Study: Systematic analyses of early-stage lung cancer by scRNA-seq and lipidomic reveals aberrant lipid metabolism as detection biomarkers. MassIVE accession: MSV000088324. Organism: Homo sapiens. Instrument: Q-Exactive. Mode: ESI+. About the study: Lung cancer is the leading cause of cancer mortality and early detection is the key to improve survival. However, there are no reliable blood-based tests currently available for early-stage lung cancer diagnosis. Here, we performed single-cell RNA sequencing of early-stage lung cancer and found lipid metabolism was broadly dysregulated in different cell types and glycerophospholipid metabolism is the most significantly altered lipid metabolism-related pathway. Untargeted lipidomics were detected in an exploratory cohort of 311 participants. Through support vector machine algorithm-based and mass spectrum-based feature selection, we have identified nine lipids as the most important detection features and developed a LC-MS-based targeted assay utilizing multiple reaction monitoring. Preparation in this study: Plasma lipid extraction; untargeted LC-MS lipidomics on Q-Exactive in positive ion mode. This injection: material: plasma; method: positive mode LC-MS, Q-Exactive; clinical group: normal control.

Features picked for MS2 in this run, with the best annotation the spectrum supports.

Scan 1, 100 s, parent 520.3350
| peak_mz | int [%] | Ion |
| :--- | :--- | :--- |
| 59.061 | 6 |  |
| 87.045 | 8 | C4H7O2+ |
| 89.061 | 100 | C4H9O2+ |
| 91.933 | 5 |  |
| 102.092 | 6 |  |
| 133.087 | 50 | C6H13O3+ |
| 177.113 | 16 | C8H17O4+ |
| 503.308 | 43 | C22H47O12+ loss of NH3 |
| 504.313 | 7 |  |
| 520.339 | 11 | C22H50NO12+ (precursor) |
What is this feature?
Composition C22H50NO12+; not identified further. Estimated probability 0.98.

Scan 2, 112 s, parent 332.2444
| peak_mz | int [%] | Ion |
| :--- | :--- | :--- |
| 59.061 | 43 |  |
| 60.082 | 10 | C3H10N+ |
| 69.071 | 5 | C5H9+ |
| 81.071 | 6 | C6H9+ |
| 85.029 | 100 | C4H5O2+ |
| 88.113 | 8 | C5H14N+ |
| 91.930 | 6 |  |
| 95.086 | 5 | C7H11+ |
| 103.040 | 5 | C4H7O3+ |
| 113.060 | 5 | C6H9O2+ |
| 145.051 | 8 | C6H9O4+ loss of C11H25NO |
| 158.073 | 10 |  |
| 193.042 | 8 |  |
| 241.098 | 17 |  |
| 255.114 | 27 |  |
| 269.057 | 9 |  |
| 283.109 | 19 |  |
| 291.020 | 5 |  |
| 301.083 | 6 |  |
| 301.120 | 27 |  |
| 332.244 | 59 | C17H34NO5+ (precursor) |
What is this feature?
Lipid: CAR 10:0;O (C17H33NO5, [M+H]+).

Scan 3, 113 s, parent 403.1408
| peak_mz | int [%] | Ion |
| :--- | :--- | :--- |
| 59.060 | 46 |  |
| 59.064 | 9 |  |
| 88.112 | 16 |  |
| 102.127 | 6 |  |
| 119.050 | 7 | C8H7O+ |
| 129.019 | 21 | C5H5O4+ |
| 139.003 | 5 |  |
| 157.014 | 10 | C6H5O5+ |
| 185.082 | 11 | C9H13O4+ |
| 259.154 | 4 |  |
| 327.087 | 7 | C18H15O6+ loss of C3H8O2 |
| 355.082 | 6 | C19H15O7+ loss of C2H8O |
| 358.069 | 5 |  |
| 373.093 | 96 | C19H17O8+ loss of C2H6 |
| 374.097 | 16 |  |
| 388.116 | 16 |  |
| 403.140 | 100 | C21H23O8+ (precursor) |
Which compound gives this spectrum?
C21H23O8+; most likely C21H22O8 as [M+H]+. No structure assigned. Estimated probability 0.98.
Structure candidates for C21H22O8 [M+H]+, most likely first: 7% COc1ccc(OC)c(-c2cc(=O)c3c(OC)c(OC)c(OC)c(OC)c3o2)c1 | 5% Hexamethylquercetagetin, COc1ccc(-c2oc3cc(OC)c(OC)c(OC)c3c(=O)c2OC)cc1OC | 3% Nobiletin, COc1ccc(-c2cc(=O)c3c(OC)c(OC)c(OC)c(OC)c3o2)cc1OC | 85% none of these
